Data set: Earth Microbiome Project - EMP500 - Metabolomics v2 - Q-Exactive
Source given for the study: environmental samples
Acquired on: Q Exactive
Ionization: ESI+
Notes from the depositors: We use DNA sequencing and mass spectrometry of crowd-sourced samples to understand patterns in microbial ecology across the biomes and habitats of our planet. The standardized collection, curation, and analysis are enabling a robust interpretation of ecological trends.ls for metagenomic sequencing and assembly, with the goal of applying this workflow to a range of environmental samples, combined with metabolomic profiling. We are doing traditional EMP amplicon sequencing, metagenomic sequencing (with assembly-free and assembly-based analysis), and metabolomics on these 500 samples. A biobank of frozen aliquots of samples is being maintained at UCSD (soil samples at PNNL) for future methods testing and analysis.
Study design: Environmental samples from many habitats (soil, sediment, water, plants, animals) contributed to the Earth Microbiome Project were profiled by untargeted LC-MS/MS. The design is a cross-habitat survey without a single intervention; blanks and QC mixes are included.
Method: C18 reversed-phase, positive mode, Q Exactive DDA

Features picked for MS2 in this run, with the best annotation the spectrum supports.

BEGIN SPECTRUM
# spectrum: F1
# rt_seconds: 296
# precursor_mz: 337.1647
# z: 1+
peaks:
{57.070, 52%} "C4H9+"
{64.978, 8%}
{71.033, 8%}
{87.081, 12%} "C5H11O+"
{121.065, 24%} "C8H9O+"
{149.096, 11%} "C10H13O+"
{177.091, 73%} "C11H13O2+"
{189.091, 13%} "C12H13O2+"
{205.086, 40%} "C12H13O3+"
{217.086, 33%} "C13H13O3+"
{219.101, 17%} "C13H15O3+"
{233.081, 25%} "C13H13O4+"
{256.923, 9%}
{259.132, 32%} "C16H19O3+ loss of C2H6O3"
{277.144, 13%} "C16H21O4+ loss of C2H4O2"
{291.165, 10%}
{306.027, 10%}
{319.154, 100%} "C18H23O5+ loss of H2O"
{337.164, 32%} "precursor"
END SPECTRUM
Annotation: Ion C18H25O6+, likely [M+H]+ of C18H24O6; structure open. Confidence 0.86.

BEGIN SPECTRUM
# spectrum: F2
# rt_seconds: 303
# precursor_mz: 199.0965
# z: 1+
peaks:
{57.070, 57%} "C4H9+"
{97.028, 8%} "C5H5O2+"
{107.086, 3%}
{111.080, 3%}
{125.023, 77%} "C6H5O3+ loss of C4H10O"
{125.096, 20%} "C8H13O+ loss of C2H2O3"
{143.034, 14%} "C6H7O4+ loss of C4H8"
{153.091, 36%} "C9H13O2+ loss of CH2O2"
{181.086, 100%} "C10H13O3+ loss of H2O"
{199.096, 22%} "precursor"
END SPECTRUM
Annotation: Ion C10H15O4+, likely [M+H]+ of C10H14O4; structure open. Confidence 0.97.

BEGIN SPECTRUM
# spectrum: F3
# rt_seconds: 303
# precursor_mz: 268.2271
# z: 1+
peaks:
{55.055, 11%} "C4H7+"
{56.050, 6%} "C3H6N+"
{67.055, 48%} "C5H7+"
{69.070, 18%} "C5H9+"
{79.054, 6%} "C6H7+"
{81.070, 73%} "C6H9+"
{83.086, 16%} "C6H11+"
{93.070, 16%} "C7H9+"
{95.086, 100%} "C7H11+"
{97.101, 10%} "C7H13+"
{107.085, 16%} "C8H11+"
{109.101, 64%} "C8H13+"
{111.081, 5%} "C7H11O+"
{119.085, 9%} "C9H11+"
{121.101, 22%} "C9H13+"
{123.117, 34%} "C9H15+"
{131.087, 4%} "C10H11+"
{133.101, 16%} "C10H13+"
{135.117, 19%} "C10H15+"
{145.101, 5%} "C11H13+"
{147.117, 5%} "C11H15+"
{149.132, 11%} "C11H17+"
{151.112, 6%} "C10H15O+"
{205.195, 6%} "C15H25+ loss of CH5NO2"
{233.191, 5%}
{250.218, 5%}
{251.200, 23%} "C16H27O2+ loss of NH3"
{268.228, 16%} "precursor"
END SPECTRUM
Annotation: Composition C16H30NO2+; not identified further. Confidence 0.97.

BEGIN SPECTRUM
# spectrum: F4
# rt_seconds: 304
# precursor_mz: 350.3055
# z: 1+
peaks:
{67.055, 30%} "C5H7+"
{69.070, 14%} "C5H9+"
{71.086, 18%} "C5H11+"
{79.054, 18%} "C6H7+"
{81.070, 36%} "C6H9+"
{83.085, 10%} "C6H11+"
{93.070, 38%} "C7H9+"
{95.085, 45%} "C7H11+"
{99.081, 13%} "C6H11O+"
{105.070, 12%} "C8H9+"
{107.086, 30%} "C8H11+"
{109.101, 20%} "C8H13+"
{111.080, 12%} "C7H11O+"
{119.086, 12%} "C9H11+"
{121.101, 34%} "C9H13+"
{123.117, 13%} "C9H15+"
{133.101, 10%} "C10H13+"
{135.117, 26%} "C10H15+"
{149.132, 22%} "C11H17+"
{163.149, 10%} "C12H19+"
{221.191, 16%} "C15H25O+"
{226.180, 11%} "C13H24NO2+"
{235.205, 16%} "C16H27O+"
{240.196, 10%} "C14H26NO2+"
{305.284, 16%} "C21H37O+ loss of CH3NO"
{315.269, 14%} "C22H35O+ loss of H2O + NH3"
{333.279, 100%} "C22H37O2+ loss of NH3"
{350.305, 13%} "precursor"
END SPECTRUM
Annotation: Composition C22H40NO2+; not identified further. Confidence 1.00.

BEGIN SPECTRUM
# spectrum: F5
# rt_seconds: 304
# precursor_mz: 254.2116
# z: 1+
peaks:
{55.055, 7%} "C4H7+"
{57.070, 17%} "C4H9+"
{67.054, 24%} "C5H7+"
{69.070, 35%} "C5H9+"
{71.086, 14%} "C5H11+"
{81.070, 19%} "C6H9+"
{83.086, 17%} "C6H11+"
{85.101, 9%} "C6H13+"
{93.070, 13%} "C7H9+"
{95.086, 36%} "C7H11+"
{97.101, 10%} "C7H13+"
{100.076, 6%} "C5H10NO+"
{107.085, 14%} "C8H11+"
{109.101, 26%} "C8H13+"
{111.081, 6%} "C7H11O+"
{121.102, 20%} "C9H13+"
{123.117, 9%} "C9H15+"
{124.113, 8%} "C8H14N+"
{135.117, 21%} "C10H15+"
{138.128, 13%} "C9H16N+"
{152.144, 18%} "C10H18N+"
{166.159, 12%} "C11H20N+ loss of C4H8O2"
{191.179, 20%} "C14H23+ loss of CH5NO2"
{208.206, 43%} "C14H26N+ loss of CH2O2"
{209.191, 6%} "C14H25O+ loss of CH3NO"
{226.216, 9%}
{236.200, 7%}
{254.212, 100%} "precursor"
END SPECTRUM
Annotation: Composition C15H28NO2+; not identified further. Confidence 0.99.

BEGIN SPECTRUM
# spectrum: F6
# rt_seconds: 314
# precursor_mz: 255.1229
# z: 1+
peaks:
{57.070, 6%} "C4H9+"
{111.044, 8%} "C6H7O2+"
{125.060, 4%}
{153.055, 16%} "C8H9O3+"
{181.048, 3%}
{181.086, 3%}
{181.122, 5%} "C11H17O2+ loss of C2H2O3"
{191.106, 4%} "C12H15O2+ loss of CH2O2 + H2O"
{209.117, 100%} "C12H17O3+ loss of CH2O2"
{219.103, 3%}
{237.112, 35%} "C13H17O4+ loss of H2O"
END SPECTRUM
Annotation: Ion C13H19O5+, likely [M+H]+ of C13H18O5; structure open. Confidence 0.96.
Structure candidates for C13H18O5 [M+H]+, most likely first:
- CC(=O)C(CC(=O)O)C1=C(O)CC(C)(C)CC1=O (26%)
- CC1(C)CC(=O)C(=C(O)CCCC(=O)O)C(=O)C1 (22%)
- CC1(C)CC2(C)CC(=O)C1C(C(=O)O)C2C(=O)O (9%)
- something else (43%)

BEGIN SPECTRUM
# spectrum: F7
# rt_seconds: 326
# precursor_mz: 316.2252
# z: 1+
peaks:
{68.948, 5%}
{87.044, 81%} "C4H7O2+"
{88.076, 13%} "C4H10NO+"
{102.091, 6%} "C5H12NO+"
{105.128, 6%}
{110.963, 5%}
{218.973, 6%}
{230.250, 6%}
{256.263, 65%}
{316.225, 100%} "precursor"
END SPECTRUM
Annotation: Composition C18H31NNaO2+; not identified further. Another ion of the same compound would help confirm this. Confidence 0.96.

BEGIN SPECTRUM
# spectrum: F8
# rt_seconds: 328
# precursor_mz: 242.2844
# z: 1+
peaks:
{50.926, 1%}
{57.070, 19%} "C4H9+"
{68.940, 1%}
{71.086, 19%} "C5H11+"
{78.099, 1%}
{108.058, 1%}
{110.060, 3%}
{130.159, 12%} "C8H20N+"
{242.284, 100%} "precursor"
END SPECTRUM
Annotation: Composition C16H36N+; not identified further. Class: Organonitrogen compounds. Confidence 1.00.

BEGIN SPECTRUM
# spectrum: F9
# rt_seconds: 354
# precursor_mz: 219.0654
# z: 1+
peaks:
{68.997, 77%} "C3HO2+"
{82.945, 3%}
{95.049, 6%} "C6H7O+"
{107.049, 2%}
{123.080, 25%}
{145.065, 5%} "C10H9O+ loss of C2H2O3"
{149.060, 6%} "C9H9O2+ loss of C3H2O2"
{173.059, 3%}
{191.070, 100%} "C11H11O3+ loss of CO"
{219.065, 8%} "precursor"
END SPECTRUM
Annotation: Ion C12H11O4+, likely [M+H]+ of C12H10O4; structure open. Confidence 0.70.
Structure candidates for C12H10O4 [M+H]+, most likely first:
- 4,5-dihydroxy-6,7-dimethylnaphthalene-1,2-dione, Cc1cc2c(c(O)c1C)C(O)=CC(=O)C2=O (16%)
- 4-hydroxy-7-methoxy-5-methylnaphthalene-1,2-dione, COc1cc(C)c2c(c1)C(=O)C(=O)C=C2O (5%)
- 6-Ethyl-2-hydroxyjuglone, CCc1ccc2c(c1O)C(=O)C=C(O)C2=O (4%)
- something else (75%)

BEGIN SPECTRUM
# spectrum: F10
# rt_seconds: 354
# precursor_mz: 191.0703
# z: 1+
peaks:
{68.997, 100%} "C3HO2+"
{95.049, 7%} "C6H7O+ loss of C5H4O2"
{105.070, 2%}
{107.086, 3%}
{123.081, 16%}
{139.982, 2%}
{145.065, 6%} "C10H9O+ loss of CH2O2"
{149.060, 7%} "C9H9O2+ loss of C2H2O"
{167.979, 2%}
{173.060, 2%}
{191.070, 21%} "precursor"
END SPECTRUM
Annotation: Composition C11H11O3+; not identified further. Confidence 0.98.

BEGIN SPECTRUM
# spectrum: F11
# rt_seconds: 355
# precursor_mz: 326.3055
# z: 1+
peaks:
{55.055, 31%} "C4H7+"
{57.070, 45%} "C4H9+"
{67.055, 20%} "C5H7+"
{69.070, 92%} "C5H9+"
{71.086, 38%} "C5H11+"
{81.070, 53%} "C6H9+"
{83.086, 99%} "C6H11+"
{85.101, 16%} "C6H13+"
{93.070, 13%} "C7H9+"
{95.086, 62%} "C7H11+"
{97.101, 100%} "C7H13+"
{109.101, 32%} "C8H13+"
{111.117, 46%} "C8H15+"
{119.086, 16%} "C9H11+"
{121.101, 19%} "C9H13+"
{123.117, 21%} "C9H15+"
{125.133, 14%} "C9H17+"
{133.101, 18%}
{135.117, 16%} "C10H15+"
{137.132, 15%}
{147.117, 20%}
{149.133, 15%} "C11H17+"
{155.143, 14%} "C10H19O+"
{175.148, 17%}
{189.164, 14%}
{273.257, 18%}
{291.268, 27%} "C20H35O+ loss of H2O + NH3"
{309.279, 12%} "C20H37O2+ loss of NH3"
END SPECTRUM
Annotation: Level 3: related to FA 18:1 amide, with +C2H4O (+44.0262 Da). Likely C20H39NO2, observed as [M+H]+. The formula is firmer than the structure.

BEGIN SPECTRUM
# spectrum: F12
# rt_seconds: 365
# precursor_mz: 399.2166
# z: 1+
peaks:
{57.070, 100%} "C4H9+"
{64.978, 4%}
{95.086, 9%} "C7H11+"
{107.086, 3%}
{109.101, 15%} "C8H13+"
{111.080, 7%} "C7H11O+"
{125.096, 7%} "C8H13O+"
{139.075, 7%} "C8H11O2+"
{149.133, 11%} "C11H17+"
{151.148, 6%} "C11H19+"
{153.091, 3%}
{165.055, 3%}
{167.143, 9%} "C11H19O+"
{189.091, 5%} "C12H13O2+"
{194.935, 3%}
{195.138, 7%} "C12H19O2+"
{201.091, 2%}
{217.086, 5%} "C13H13O3+"
{229.086, 7%} "C14H13O3+"
{257.081, 17%} "C15H13O4+"
{262.923, 3%}
{285.115, 3%}
{285.149, 7%} "C18H21O3+"
{286.120, 3%}
{313.144, 46%} "C19H21O4+ loss of C5H10O"
{315.160, 11%} "C19H23O4+ loss of C5H8O"
{343.153, 7%}
{399.216, 2%} "precursor"
END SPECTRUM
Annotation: Composition C24H31O5+; not identified further. Confidence 0.96.
